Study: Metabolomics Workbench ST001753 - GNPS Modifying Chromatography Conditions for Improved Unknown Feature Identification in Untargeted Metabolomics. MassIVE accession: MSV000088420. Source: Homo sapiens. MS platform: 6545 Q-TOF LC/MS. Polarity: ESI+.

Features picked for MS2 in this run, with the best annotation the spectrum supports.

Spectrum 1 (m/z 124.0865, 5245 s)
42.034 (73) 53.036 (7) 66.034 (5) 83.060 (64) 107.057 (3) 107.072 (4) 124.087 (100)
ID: Fragment formulas: 83.060 C4H7N2+, 42.034 C2H4N+. Ion formula C6H10N3+; adduct and structure open.

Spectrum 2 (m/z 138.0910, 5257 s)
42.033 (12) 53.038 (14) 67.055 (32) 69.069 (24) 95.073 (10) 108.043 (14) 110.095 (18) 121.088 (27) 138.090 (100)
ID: Fragment formulas: 110.095 C7H12N+, 69.069 C5H9+, 67.055 C5H7+, 53.038 C4H5+. Ion formula C8H12NO+; adduct and structure open.
Structure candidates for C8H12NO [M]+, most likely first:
- 0.13 Cc1cc[n+](C)c(C)c1O (in silico)
- 0.06 1-hydroxy-3,4,5-trimethylpyridin-1-ium, Cc1c[n+](O)cc(C)c1C
- 0.06 1-hydroxy-2,3,4-trimethylpyridin-1-ium, Cc1cc[n+](O)c(C)c1C
- 0.04 1,2,6-trimethylpyridin-1-ium-3-ol, Cc1ccc(O)c(C)[n+]1C
- 0.04 Cc1c[n+](C)cc(O)c1C (in silico)
- 0.67 something else

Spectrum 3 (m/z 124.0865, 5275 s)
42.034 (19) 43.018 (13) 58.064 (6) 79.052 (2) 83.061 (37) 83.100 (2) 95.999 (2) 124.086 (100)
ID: Ion formula C6H10N3+; adduct and structure open.

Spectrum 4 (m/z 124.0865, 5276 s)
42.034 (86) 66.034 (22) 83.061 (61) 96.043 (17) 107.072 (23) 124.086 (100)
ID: Assigned ions: 83.061 C4H7N2+, 66.034 C4H4N+, 42.034 C2H4N+. Ion formula C6H10N3+; adduct and structure open.

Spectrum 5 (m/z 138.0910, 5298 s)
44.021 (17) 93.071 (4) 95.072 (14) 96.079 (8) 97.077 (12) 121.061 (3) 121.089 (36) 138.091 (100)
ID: Likely formula C8H11NO ([M+H]+, ion C8H12NO+).
Structure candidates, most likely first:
- 0.05 1-hydroxy-2,3,4-trimethylpyridin-1-ium, Cc1cc[n+](O)c(C)c1C as [M]+
- 0.03 N,N-Dimethylaniline N-oxide, C[N+](C)([O-])c1ccccc1 as [M+H]+
- 0.03 1-hydroxy-3,4,5-trimethylpyridin-1-ium, Cc1c[n+](O)cc(C)c1C as [M]+
- 0.89 something else

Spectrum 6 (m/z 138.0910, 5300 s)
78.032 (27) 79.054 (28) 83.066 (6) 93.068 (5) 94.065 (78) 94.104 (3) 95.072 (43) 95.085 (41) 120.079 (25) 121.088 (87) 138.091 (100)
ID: Assigned ions: 95.085 C7H11+, 94.065 C6H8N+, 79.054 C6H7+. Ion formula C8H12NO+; adduct and structure open.
Structure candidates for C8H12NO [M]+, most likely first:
- 0.09 1-hydroxy-3,4,5-trimethylpyridin-1-ium, Cc1c[n+](O)cc(C)c1C
- 0.06 1-hydroxy-2,4,5-trimethylpyridin-1-ium, Cc1cc(C)[n+](O)cc1C
- 0.06 1-hydroxy-2,4,6-trimethylpyridin-1-ium, Cc1cc(C)[n+](O)c(C)c1
- 0.05 1-hydroxy-2,3,4-trimethylpyridin-1-ium, Cc1cc[n+](O)c(C)c1C
- 0.74 something else

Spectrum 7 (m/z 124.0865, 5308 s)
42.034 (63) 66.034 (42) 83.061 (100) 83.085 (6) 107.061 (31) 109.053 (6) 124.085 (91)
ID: Peaks explained: 83.061 C4H7N2+, 42.034 C2H4N+. Ion formula C6H10N3+; adduct and structure open.

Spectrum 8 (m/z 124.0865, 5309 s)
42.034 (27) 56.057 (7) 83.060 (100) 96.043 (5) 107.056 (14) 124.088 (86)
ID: Peaks explained: 83.060 C4H7N2+, 42.034 C2H4N+. Ion formula C6H10N3+; adduct and structure open.

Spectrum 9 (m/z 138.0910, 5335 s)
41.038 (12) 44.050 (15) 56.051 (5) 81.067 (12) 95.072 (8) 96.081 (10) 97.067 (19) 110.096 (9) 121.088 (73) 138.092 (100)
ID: Main product ions: 96.081 C6H10N+, 44.050 C2H6N+, 41.038 C3H5+. Ion formula C8H12NO+; adduct and structure open.
Structure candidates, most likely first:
- 0.17 2,4,6-Trimethylpyridine 1-oxide, Cc1cc(C)[n+]([O-])c(C)c1 as [M+H]+
- 0.09 1-hydroxy-3,4,5-trimethylpyridin-1-ium, Cc1c[n+](O)cc(C)c1C as [M]+
- 0.09 1-hydroxy-2,3,4-trimethylpyridin-1-ium, Cc1cc[n+](O)c(C)c1C as [M]+
- 0.08 1-hydroxy-2,3,6-trimethylpyridin-1-ium, Cc1ccc(C)[n+](O)c1C as [M]+
- 0.04 2,4,5-trimethyl-1-oxidopyridin-1-ium, Cc1cc(C)[n+]([O-])cc1C as [M+H]+
- 0.53 something else

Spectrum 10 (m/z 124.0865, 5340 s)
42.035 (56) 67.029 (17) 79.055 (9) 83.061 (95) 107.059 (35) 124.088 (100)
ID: Peaks explained: 83.061 C4H7N2+, 67.029 C3H3N2+, 42.035 C2H4N+. Ion formula C6H10N3+; adduct and structure open.

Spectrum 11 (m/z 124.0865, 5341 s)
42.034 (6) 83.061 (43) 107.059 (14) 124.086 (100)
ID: Main product ions: 83.061 C4H7N2+, 42.034 C2H4N+. Ion formula C6H10N3+; adduct and structure open.

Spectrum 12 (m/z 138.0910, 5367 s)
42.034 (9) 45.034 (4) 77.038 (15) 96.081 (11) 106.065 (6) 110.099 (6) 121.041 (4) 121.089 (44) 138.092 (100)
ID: Fragments: 106.065 C7H8N+, 96.081 C6H10N+, 77.038 C6H5+, 42.034 C2H4N+. Likely formula C8H11NO ([M+H]+, ion C8H12NO+).
Structure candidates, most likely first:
- 0.25 N,N-Dimethylaniline N-oxide, C[N+](C)([O-])c1ccccc1 as [M+H]+
- 0.03 3-ethyl-1-hydroxy-5-methylpyridin-1-ium, CCc1cc(C)c[n+](O)c1 as [M]+
- 0.03 1-hydroxy-3,4,5-trimethylpyridin-1-ium, Cc1c[n+](O)cc(C)c1C as [M]+
- 0.69 something else

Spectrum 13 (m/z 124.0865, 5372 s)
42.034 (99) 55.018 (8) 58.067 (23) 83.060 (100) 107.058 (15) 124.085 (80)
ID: Fragments: 83.060 C4H7N2+, 42.034 C2H4N+. Ion formula C6H10N3+; adduct and structure open.

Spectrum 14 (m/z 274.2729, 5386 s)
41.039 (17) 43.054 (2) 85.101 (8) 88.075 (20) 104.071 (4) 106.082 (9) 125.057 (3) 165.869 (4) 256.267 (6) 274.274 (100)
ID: Assigned ions: 104.071 C4H10NO2+, 88.075 C4H10NO+, 85.101 C6H13+, 41.039 C3H5+. Ion formula C16H36NO2+; adduct and structure open.
Structure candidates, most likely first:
- 0.30 Palmitic acid, CCCCCCCCCCCCCCCC(=O)O as [M+NH4]+
- 0.12 Lauryldiethanolamine, CCCCCCCCCCCCN(CCO)CCO as [M+H]+
- 0.58 something else

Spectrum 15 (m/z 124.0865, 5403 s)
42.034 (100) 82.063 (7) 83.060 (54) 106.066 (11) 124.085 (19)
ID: Peaks explained: 83.060 C4H7N2+, 42.034 C2H4N+. Ion formula C6H10N3+; adduct and structure open.

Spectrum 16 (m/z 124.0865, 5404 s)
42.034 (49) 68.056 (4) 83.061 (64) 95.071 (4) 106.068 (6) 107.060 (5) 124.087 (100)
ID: Main product ions: 107.060 C6H7N2+, 83.061 C4H7N2+, 42.034 C2H4N+. Ion formula C6H10N3+; adduct and structure open.

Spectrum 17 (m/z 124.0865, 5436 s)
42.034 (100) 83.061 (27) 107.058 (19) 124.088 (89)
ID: Likely formula C6H9N3 ([M+H]+, ion C6H10N3+).
Structure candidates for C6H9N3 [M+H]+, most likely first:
- 0.15 2,4,6-trimethyl-1,3,5-triazine, Cc1nc(C)nc(C)n1
- 0.09 Cyanomethine, Cc1cc(N)nc(C)n1
- 0.03 2,5-dimethylpyrimidin-4-amine, Cc1ncc(C)c(N)n1
- 0.73 something else

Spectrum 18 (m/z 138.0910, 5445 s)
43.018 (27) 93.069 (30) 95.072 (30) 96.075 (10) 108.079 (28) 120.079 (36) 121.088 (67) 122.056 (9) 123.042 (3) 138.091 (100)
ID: Fragments: 93.069 C7H9+, 43.018 C2H3O+. Ion formula C8H12NO+; adduct and structure open.
Structure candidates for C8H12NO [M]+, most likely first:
- 0.09 1-hydroxy-3,4,5-trimethylpyridin-1-ium, Cc1c[n+](O)cc(C)c1C
- 0.09 1-hydroxy-2,3,4-trimethylpyridin-1-ium, Cc1cc[n+](O)c(C)c1C
- 0.06 1-hydroxy-2,3,6-trimethylpyridin-1-ium, Cc1ccc(C)[n+](O)c1C
- 0.03 1-hydroxy-2,4,5-trimethylpyridin-1-ium, Cc1cc(C)[n+](O)cc1C
- 0.73 something else

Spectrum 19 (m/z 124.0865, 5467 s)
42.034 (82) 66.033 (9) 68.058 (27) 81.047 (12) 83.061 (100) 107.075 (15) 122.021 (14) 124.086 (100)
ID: Fragment formulas: 83.061 C4H7N2+, 66.033 C4H4N+, 42.034 C2H4N+. Ion formula C6H10N3+; adduct and structure open.

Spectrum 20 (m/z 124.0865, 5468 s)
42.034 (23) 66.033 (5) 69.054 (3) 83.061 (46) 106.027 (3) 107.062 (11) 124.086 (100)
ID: Peaks explained: 83.061 C4H7N2+, 42.034 C2H4N+. Ion formula C6H10N3+; adduct and structure open.

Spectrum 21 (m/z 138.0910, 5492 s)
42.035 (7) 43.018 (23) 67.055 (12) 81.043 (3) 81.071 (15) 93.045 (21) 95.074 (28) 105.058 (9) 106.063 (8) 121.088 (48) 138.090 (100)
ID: Fragment formulas: 81.071 C6H9+, 43.018 C2H3O+. Likely formula C8H11NO ([M+H]+, ion C8H12NO+).

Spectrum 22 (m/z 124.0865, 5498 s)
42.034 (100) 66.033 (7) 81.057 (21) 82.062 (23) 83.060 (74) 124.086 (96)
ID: Fragments: 83.060 C4H7N2+, 42.034 C2H4N+. Ion formula C6H10N3+; adduct and structure open.

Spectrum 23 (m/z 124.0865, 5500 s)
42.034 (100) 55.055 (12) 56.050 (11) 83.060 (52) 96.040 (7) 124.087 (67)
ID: Main product ions: 83.060 C4H7N2+, 56.050 C3H6N+, 42.034 C2H4N+. Ion formula C6H10N3+; adduct and structure open.

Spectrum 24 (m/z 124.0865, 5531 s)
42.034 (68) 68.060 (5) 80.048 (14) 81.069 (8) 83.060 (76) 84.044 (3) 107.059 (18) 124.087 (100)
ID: Main product ions: 83.060 C4H7N2+, 42.034 C2H4N+. Ion formula C6H10N3+; adduct and structure open.

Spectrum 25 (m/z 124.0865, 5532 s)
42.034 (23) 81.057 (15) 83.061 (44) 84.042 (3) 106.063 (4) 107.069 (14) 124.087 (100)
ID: Assigned ions: 83.061 C4H7N2+, 42.034 C2H4N+. Ion formula C6H10N3+; adduct and structure open.

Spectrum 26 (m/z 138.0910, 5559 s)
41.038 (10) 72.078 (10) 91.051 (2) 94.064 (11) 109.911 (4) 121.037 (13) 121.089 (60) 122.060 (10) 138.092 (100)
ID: Fragment formulas: 122.060 C7H8NO+, 94.064 C6H8N+, 41.038 C3H5+. Likely formula C8H11NO ([M+H]+, ion C8H12NO+).
Structure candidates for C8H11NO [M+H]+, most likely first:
- 0.12 2-ethyl-1-methylpyridin-4-one, CCc1cc(=O)ccn1C
- 0.07 N,2-dimethylbenzeneamine oxide, Cc1ccccc1[NH+](C)[O-]
- 0.05 C=C1C=C[N+]2([O-])CCCC12 (in silico)
- 0.76 something else

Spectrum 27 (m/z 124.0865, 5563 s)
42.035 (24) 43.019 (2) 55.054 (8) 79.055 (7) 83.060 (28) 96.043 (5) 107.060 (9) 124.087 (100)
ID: Main product ions: 83.060 C4H7N2+, 42.035 C2H4N+. Ion formula C6H10N3+; adduct and structure open.

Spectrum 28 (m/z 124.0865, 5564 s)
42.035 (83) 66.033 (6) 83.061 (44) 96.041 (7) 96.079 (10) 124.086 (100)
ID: Fragment formulas: 83.061 C4H7N2+, 42.035 C2H4N+. Ion formula C6H10N3+; adduct and structure open.

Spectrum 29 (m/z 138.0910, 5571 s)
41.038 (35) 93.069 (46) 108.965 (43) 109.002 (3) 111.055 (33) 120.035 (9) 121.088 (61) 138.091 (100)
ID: Fragment formulas: 93.069 C7H9+, 41.038 C3H5+. Likely formula C8H11NO ([M+H]+, ion C8H12NO+).
Structure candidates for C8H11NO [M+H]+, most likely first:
- 0.12 CC1=CC=C(C=NO)CC1
- 0.06 CC1=CCC(C=NO)=CC1
- 0.05 N,N-Dimethylaniline N-oxide, C[N+](C)([O-])c1ccccc1
- 0.77 something else
